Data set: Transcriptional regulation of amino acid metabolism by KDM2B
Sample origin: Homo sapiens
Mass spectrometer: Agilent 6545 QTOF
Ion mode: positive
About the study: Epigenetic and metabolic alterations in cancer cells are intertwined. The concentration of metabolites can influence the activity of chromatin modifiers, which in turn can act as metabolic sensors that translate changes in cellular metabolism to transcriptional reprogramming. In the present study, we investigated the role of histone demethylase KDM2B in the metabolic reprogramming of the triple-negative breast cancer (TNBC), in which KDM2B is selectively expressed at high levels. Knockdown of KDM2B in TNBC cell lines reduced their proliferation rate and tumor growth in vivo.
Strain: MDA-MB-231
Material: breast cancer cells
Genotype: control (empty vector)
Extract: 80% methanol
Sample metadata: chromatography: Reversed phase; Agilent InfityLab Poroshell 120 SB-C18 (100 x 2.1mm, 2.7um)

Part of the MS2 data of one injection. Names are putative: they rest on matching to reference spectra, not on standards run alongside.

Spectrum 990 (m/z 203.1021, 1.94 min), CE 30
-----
74.0608;89 = C3H8NO+
84.0454;16 = C4H6NO+
129.1385;6
130.0494;100 = C5H8NO3+
-----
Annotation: The ion is C8H15N2O4+. Another ion of the same compound would help confirm this. Estimated probability 0.98.

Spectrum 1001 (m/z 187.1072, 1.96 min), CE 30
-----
70.0662;100 = C4H8N+
88.0221;24
116.0708;10 = C5H10NO2+
187.1080;26 = C8H15N2O3+ (precursor)
-----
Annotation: The ion is C8H15N2O3+. Another ion of the same compound would help confirm this. Estimated probability 0.93.

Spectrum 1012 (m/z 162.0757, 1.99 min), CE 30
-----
56.0502;10 = C3H6N+
74.0608;50 = C3H8NO+
84.0454;55 = C4H6NO+
84.9605;5
98.0609;5 = C5H8NO+
102.0552;34 = C4H8NO2+
103.9398;5
114.9570;5
116.0710;10 = C5H10NO2+
117.9801;6
120.0662;97 = C4H10NO3+
130.0495;100 = C5H8NO3+
144.0655;34 = C6H10NO3+
162.0768;5 = C6H12NO4+ (precursor)
-----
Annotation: Likely formula C6H11NO4 ([M+H]+, ion C6H12NO4+). Estimated probability 0.94.
Chance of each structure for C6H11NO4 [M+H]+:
  N-acetyl-threonine, CC(=O)NC(C(=O)O)C(C)O 33%
  none of these 67%

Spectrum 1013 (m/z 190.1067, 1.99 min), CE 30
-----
57.0709;8 = C4H9+
61.0405;16
62.0609;5 = C2H8NO+
72.0817;5 = C4H10N+
84.0454;7 = C4H6NO+
84.9604;4
93.0375;8
95.0168;6
98.0973;9 = C6H12N+
128.9509;5
130.0507;38 = C5H8NO3+
135.0833;5
144.1015;100 = C7H14NO2+
190.1081;10 = C8H16NO4+ (precursor)
-----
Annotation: The ion is C8H16NO4+. Estimated probability 0.98.

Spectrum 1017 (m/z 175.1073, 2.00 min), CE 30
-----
88.0221;44
103.1234;10 = C5H15N2+
129.1023;100 = C6H13N2O+
130.0325;39
-----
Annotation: The ion is C7H15N2O3+. Estimated probability 0.99.
Chance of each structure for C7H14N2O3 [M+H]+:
  Gly-Val, CC(C)C(NC(=O)CN)C(=O)O 7%
  2-[(4-amino-4-oxobutan-2-yl)amino]propanoic acid, CC(CC(N)=O)NC(C)C(=O)O 4%
  none of these 89%

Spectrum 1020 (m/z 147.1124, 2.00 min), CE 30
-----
74.0070;28
84.0450;100 = C4H6NO+
102.0552;61 = C4H8NO2+
120.0113;30
130.0495;79
-----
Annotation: The ion is C6H15N2O2+. Estimated probability 0.99.

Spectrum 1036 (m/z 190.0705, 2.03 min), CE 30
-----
84.0454;13 = C4H6NO+
102.0552;14 = C4H8NO2+
130.0508;100 = C5H8NO3+ (*CC(N=C(C)O)C(=O)O)
144.0656;5 = C6H10NO3+
148.0614;21 = C5H10NO4+
-----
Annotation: [M+H]+, C7H11NO5, CC(O)=NC(CCC(=O)O)C(=O)O, N-acetyl-dl-glutamic acid [level 2]

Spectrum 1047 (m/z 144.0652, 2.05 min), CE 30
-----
56.0506;21 = C3H6N+
70.9506;47
74.0608;22 = C3H8NO+
83.0495;30 = C5H7O+
84.0454;39 = C4H6NO+
97.0881;20
98.0607;39 = C5H8NO+
99.0441;100 = C5H7O2+
102.0552;26 = C4H8NO2+
114.9571;15
116.9729;21
117.9800;18
127.0392;40 = C6H7O3+
144.0657;82 = C6H10NO3+ (precursor)
-----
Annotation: The ion is C6H10NO3+. Estimated probability 0.99.

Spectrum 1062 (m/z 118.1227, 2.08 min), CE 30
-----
72.0818;21 = C4H10N+
86.0970;100 = C5H12N+
91.0551;8
100.1129;7 = C6H14N+
101.1201;21
118.1224;54 = C6H16NO+ (precursor)
-----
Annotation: The ion is C6H16NO+. Estimated probability 0.94.
Chance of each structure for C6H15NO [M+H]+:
  N,N-diethylethanamine oxide, CC[N+]([O-])(CC)CC 34%
  none of these 66%

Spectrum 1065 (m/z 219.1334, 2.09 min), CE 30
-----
86.0970;100 = C5H12N+
-----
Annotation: Likely formula C9H18N2O4 ([M+H]+, ion C9H19N2O4+). Class: Carboxylic acids and derivatives. Estimated probability 1.00.
Chance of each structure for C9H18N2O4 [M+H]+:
  isoleucylserine, CCC(C)C(N)C(=O)NC(CO)C(=O)O 17%
  none of these 83%

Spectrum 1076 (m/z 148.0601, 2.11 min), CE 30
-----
71.9646;5
84.0453;100 = C4H6NO+
102.0552;40 = C4H8NO2+
130.0507;41 = C5H8NO3+
148.0616;13 = C5H10NO4+ (precursor)
-----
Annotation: The ion is C5H10NO4+. Class: Carboxylic acids and derivatives. Possibly formed in the source. Estimated probability 1.00.

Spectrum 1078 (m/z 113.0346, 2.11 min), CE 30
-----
67.0552;1
70.0296;25 = C3H4NO+
95.0247;2 = C4H3N2O+
96.0084;16 = C4H2NO2+
113.0353;100 = C4H5N2O2+ (precursor)
-----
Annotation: The ion is C4H5N2O2+. Estimated probability 1.00.

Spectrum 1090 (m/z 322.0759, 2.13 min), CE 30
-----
84.0453;70 = C4H6NO+
85.0287;10 = C4H5O2+
102.0551;22 = C4H8NO2+
130.0507;31 = C5H8NO3+
156.0296;12 = C6H6NO4+
174.0395;22 = C6H8NO5+
194.0457;51 = C9H8NO4+
212.0560;100 = C9H10NO5+
213.0582;6
222.0399;28 = C10H8NO5+
226.0347;5 = C9H8NO6+
240.0495;56
258.0589;34
276.0733;9 = C10H14NO8+
-----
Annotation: The ion is C11H16NO10+. Estimated probability 1.00.

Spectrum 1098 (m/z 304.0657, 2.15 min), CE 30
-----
84.0448;49 = C4H6NO+
85.0289;13 = C4H5O2+
102.0552;22 = C4H8NO2+
130.0495;9 = C5H8NO3+
156.0297;12 = C6H6NO4+
166.0504;10 = C8H8NO3+
174.0396;15 = C6H8NO5+
184.0604;5 = C8H10NO4+
194.0459;58 = C9H8NO4+
212.0562;100 = C9H10NO5+
213.0589;5
222.0403;14 = C10H8NO5+
240.0498;22
258.0592;6
-----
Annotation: The ion is C11H14NO9+. Class: Carboxylic acids and derivatives. Estimated probability 1.00.
Chance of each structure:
  O=C(O)CCC(C(=O)O)N1C(=O)CC(O)(CC(=O)O)C1=O as [M+H]+ 18%
  O=C(O)CCC(NC(=O)CC(O)(CC(=O)O)C(=O)O)C(=O)O as [M+H-H2O]+ 7%
  none of these 75%

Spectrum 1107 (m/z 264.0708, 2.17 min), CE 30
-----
76.0765;20 = C3H10NO+
84.0454;35 = C4H6NO+
102.0552;23 = C4H8NO2+
122.0711;87
130.0508;99 = C5H8NO3+
136.0398;50 = C7H6NO2+
144.0475;23
154.0504;45 = C7H8NO3+
164.0355;65 = C8H6NO3+
182.0451;100 = C8H8NO4+
200.0555;32 = C8H10NO5+
210.0411;30 = C9H8NO5+
218.0650;19
228.0495;21
-----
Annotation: Likely formula C9H13NO8 ([M+H]+, ion C9H14NO8+). Estimated probability 0.99.

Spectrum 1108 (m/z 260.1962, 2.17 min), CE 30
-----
84.0813;100 = C5H10N+
100.0760;6
101.1077;7 = C5H13N2+
129.1024;24 = C6H13N2O+
130.0861;7 = C6H12NO2+
147.1128;22 = C6H15N2O2+
243.1704;22 = C12H23N2O3+
260.1955;35 = C12H26N3O3+ (precursor)
-----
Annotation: Putatively H-Lys-Leu-OH (C12H25N3O3, [M+H]+): CC(C)CC(NC(=O)C(N)CCCCN)C(=O)O Alternative with the same formula: Lysyl-Isoleucine (CCC(C)C(NC(=O)C(N)CCCCN)C(=O)O).

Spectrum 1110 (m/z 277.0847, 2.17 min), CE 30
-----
84.0448;100 = C4H6NO+
85.0289;19 = C4H5O2+
88.0763;17 = C4H10NO+
102.0552;44 = C4H8NO2+
130.0497;20 = C5H8NO3+
138.0193;9 = C6H4NO3+
156.0296;21 = C6H6NO4+
174.0395;13 = C6H8NO5+
194.0462;16 = C9H8NO4+
203.0491;14 = C7H11N2O3S+
212.0565;20 = C9H10NO5+
231.0444;19 = C8H11N2O4S+
249.0547;10 = C8H13N2O5S+
277.0858;59 = C10H17N2O5S+ (precursor)
-----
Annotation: The ion is C10H17N2O5S+. Another ion of the same compound would help confirm this. Estimated probability 0.92.

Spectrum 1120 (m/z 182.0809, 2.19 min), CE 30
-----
119.0494;11 = C8H7O+
123.0440;24 = C7H7O2+
136.0759;100 = C8H10NO+
147.0449;16 = C9H7O2+
165.0545;65 = C9H9O3+
182.0821;8 = C9H12NO3+ (precursor)
-----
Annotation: [M+H]+ of Tyrosine (C9H11NO3); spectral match. NC(Cc1ccc(O)cc1)C(=O)O

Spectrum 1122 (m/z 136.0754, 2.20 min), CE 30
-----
91.0552;76 = C7H7+
118.0653;5 = C8H8N+
119.0495;59 = C8H7O+
136.0760;100 = C8H10NO+ (precursor)
-----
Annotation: The ion is C8H10NO+. Possibly formed in the source. Estimated probability 1.00.

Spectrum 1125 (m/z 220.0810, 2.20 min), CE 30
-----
84.0454;17 = C4H6NO+
85.0287;5 = C4H5O2+
86.0970;20 = C5H12N+
90.0556;12 = C3H8NO2+
102.0552;16 = C4H8NO2+
130.0509;100 = C5H8NO3+
148.0598;8
157.0495;5 = C7H9O4+
174.0766;11 = C7H12NO4+
184.0603;32 = C8H10NO4+
-----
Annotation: Likely formula C8H13NO6 ([M+H]+, ion C8H14NO6+). Class: Carboxylic acids and derivatives. Estimated probability 1.00.
Chance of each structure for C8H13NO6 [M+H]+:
  N-lactoylglutamic acid, CC(O)C(=O)NC(CCC(=O)O)C(=O)O 49%
  none of these 51%

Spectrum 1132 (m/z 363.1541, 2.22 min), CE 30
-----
123.0440;6 = C7H7O2+
136.0759;64 = C8H10NO+
147.0450;5 = C9H7O2+
165.0545;100 = C9H9O3+
166.0587;5
182.0822;82 = C9H12NO3+
-----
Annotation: The ion is C18H23N2O6+. Estimated probability 1.00.

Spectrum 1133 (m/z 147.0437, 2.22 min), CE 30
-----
91.0552;11 = C7H7+
103.0548;8 = C8H7+
119.0496;100 = C8H7O+
147.0450;50 = C9H7O2+ (precursor)
-----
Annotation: The ion is C9H7O2+. Possibly formed in the source. Estimated probability 1.00.

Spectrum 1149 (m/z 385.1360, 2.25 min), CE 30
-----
110.0719;4
156.0761;11
165.0545;5 = C9H9O3+
182.0800;5 = C7H13NNaO3+
201.1226;4
204.0626;100
263.1461;6
-----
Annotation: The ion is C18H22N2NaO6+. Another ion of the same compound would help confirm this. Estimated probability 0.98.

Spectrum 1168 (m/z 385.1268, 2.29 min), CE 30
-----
88.0221;10 = C3H6NS+
134.0277;100 = C4H8NO2S+ (*SCCC(N)C(=O)O)
136.0624;99 = C5H6N5+ protonated adenine
250.0751;5 = C9H16NO5S+ (*C1OC(CSCCC(N)C(=O)O)C(O)C1O)
-----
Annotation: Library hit: S-adenosylhomocysteine; C14H20N6O5S; [M+H]+; Nc1ncnc2c1ncn2C1OC(CSCCC(N)C(=O)O)C(O)C1O.

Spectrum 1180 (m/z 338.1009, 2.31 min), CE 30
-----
99.0555;14 = C4H7N2O+
106.0322;6 = C3H8NOS+
127.0499;9 = C5H7N2O2+
130.0507;10 = C5H8NO3+
145.0612;100 = C5H9N2O3+
181.0610;5 = C8H9N2O3+
199.0713;15 = C8H11N2O4+
209.0597;4 = C6H13N2O4S+
256.0922;5
274.1044;4 = C10H16N3O6+
-----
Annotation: Likely formula C11H19N3O7S ([M+H]+, ion C11H20N3O7S+). Estimated probability 1.00.

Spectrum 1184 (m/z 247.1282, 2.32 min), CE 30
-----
69.0707;4 = C5H9+
86.0970;100 = C5H12N+
90.0378;11
183.1118;11
228.1346;13
-----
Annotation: Likely formula C10H18N2O5 ([M+H]+, ion C10H19N2O5+). Estimated probability 0.96.
Chance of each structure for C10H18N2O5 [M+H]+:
  Ile-Asp, CCC(C)C(N)C(=O)NC(CC(=O)O)C(=O)O 14%
  Leu-Asp, CC(C)CC(N)C(=O)NC(CC(=O)O)C(=O)O 12%
  Asp-Ile, CCC(C)C(NC(=O)C(N)CC(=O)O)C(=O)O 3%
  none of these 71%

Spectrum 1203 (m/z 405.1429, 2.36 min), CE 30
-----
70.0662;100 = C4H8N+
71.0863;11 = C5H11+
76.0224;8 = C2H6NS+
97.0291;87 = C5H5O2+
115.0870;6 = C5H11N2O+
162.0218;12
179.0490;60
227.1020;20
233.0600;32 = C8H13N2O4S+
245.0582;6
282.0645;6 = C9H16NO7S+
308.0895;42 = C13H14N3O6+
330.1084;13
405.1414;30 = C15H25N4O7S+ (precursor)
-----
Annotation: Likely formula C15H24N4O7S ([M+H]+, ion C15H25N4O7S+). Class: Carboxylic acids and derivatives. Estimated probability 0.97.
Chance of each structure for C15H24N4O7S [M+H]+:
  O=C(O)CNC(=O)C(CS)NC(=O)CCC(NC(=O)C1CCCN1)C(=O)O (in silico) 22%
  none of these 78%

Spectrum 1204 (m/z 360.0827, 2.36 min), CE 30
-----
152.0320;12 = C5H7NNaO3+
167.0431;28 = C5H8N2NaO3+
251.0648;7 = C9H12N2NaO5+
278.0729;24
279.0585;7
296.0859;100 = C10H15N3NaO6+
297.0894;7
-----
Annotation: Likely formula C11H19N3O7S ([M+Na]+, ion C11H19N3NaO7S+). Estimated probability 0.94.
Chance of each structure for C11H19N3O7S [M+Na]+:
  CS(=O)CC(NC(=O)CCC(N)C(=O)O)C(=O)NCC(=O)O 17%
  none of these 83%

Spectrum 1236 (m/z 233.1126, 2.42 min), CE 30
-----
72.0817;49 = C4H10N+
86.0969;77 = C5H12N+
88.0401;59 = C3H6NO2+
118.0868;100 = C5H12NO2+
127.0862;30 = C6H11N2O+
142.0869;12 = C7H12NO2+
152.0711;66 = C8H10NO2+
169.0974;12 = C8H13N2O2+
170.0798;12
173.0919;21 = C7H13N2O3+
174.1268;16
187.1076;87 = C8H15N2O3+
198.0763;35 = C9H12NO4+
233.1135;16 = C9H17N2O5+ (precursor)
-----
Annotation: Likely formula C9H16N2O5 ([M+H]+, ion C9H17N2O5+). Class: Carboxylic acids and derivatives. Estimated probability 1.00.
Chance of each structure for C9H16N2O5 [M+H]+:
  Aspartyl-Valine, CC(C)C(NC(=O)C(N)CC(=O)O)C(=O)O 18%
  none of these 82%

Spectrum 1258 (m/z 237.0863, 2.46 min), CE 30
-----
74.0245;5 = C2H4NO2+
146.0604;100 = C9H8NO+
147.0636;6
237.0896;6 = C11H13N2O4+ (precursor)
-----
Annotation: The ion is C11H13N2O4+. Estimated probability 0.99.
Chance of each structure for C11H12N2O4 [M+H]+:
  3-(3-hydroxy-2-oxo-2,3-dihydro-1H-indol-3-yl)-alanine, NC(CC1(O)C(=O)Nc2ccccc21)C(=O)O 34%
  O=C(O)C(Cc1c[nH]c2ccc(O)cc12)NO 6%
  Formylkynurenine, NC(CC(=O)c1ccccc1NC=O)C(=O)O 4%
  none of these 56%

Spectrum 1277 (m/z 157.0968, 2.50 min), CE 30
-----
58.0660;5 = C3H8N+
71.0500;5 = C4H7O+
82.0657;7 = C5H8N+
108.0446;12 = C6H6NO+
125.0714;100 = C6H9N2O+
128.0706;4 = C6H10NO2+
140.0703;5 = C7H10NO2+
157.0977;5 = C7H13N2O2+ (precursor)
-----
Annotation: Likely formula C7H12N2O2 ([M+H]+, ion C7H13N2O2+). Estimated probability 0.86.

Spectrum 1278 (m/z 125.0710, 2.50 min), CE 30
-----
72.9385;6
78.9271;6
79.0549;6
80.0501;36 = C5H6N+
82.0657;74 = C5H8N+
84.0447;9 = C4H6NO+
96.0450;8 = C5H6NO+
97.0654;6
98.0607;10 = C5H8NO+
108.0446;100 = C6H6NO+
125.0713;63 = C6H9N2O+ (precursor)
-----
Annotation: The ion is C6H9N2O+. Estimated probability 1.00.

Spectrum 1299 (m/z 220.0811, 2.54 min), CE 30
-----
60.0818;5 = C3H10N+
84.0448;16 = C4H6NO+
85.0289;30 = C4H5O2+
86.0326;15
90.0557;12 = C3H8NO2+
102.0552;16 = C4H8NO2+
130.0495;100 = C5H8NO3+
148.0599;8
157.0496;4 = C7H9O4+
160.0678;6
174.0764;10 = C7H12NO4+
184.0603;25 = C8H10NO4+
-----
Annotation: Likely formula C8H13NO6 ([M+H]+, ion C8H14NO6+). Class: Carboxylic acids and derivatives. Estimated probability 1.00.
Chance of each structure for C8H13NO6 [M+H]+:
  N-lactoylglutamic acid, CC(O)C(=O)NC(CCC(=O)O)C(=O)O 35%
  none of these 65%
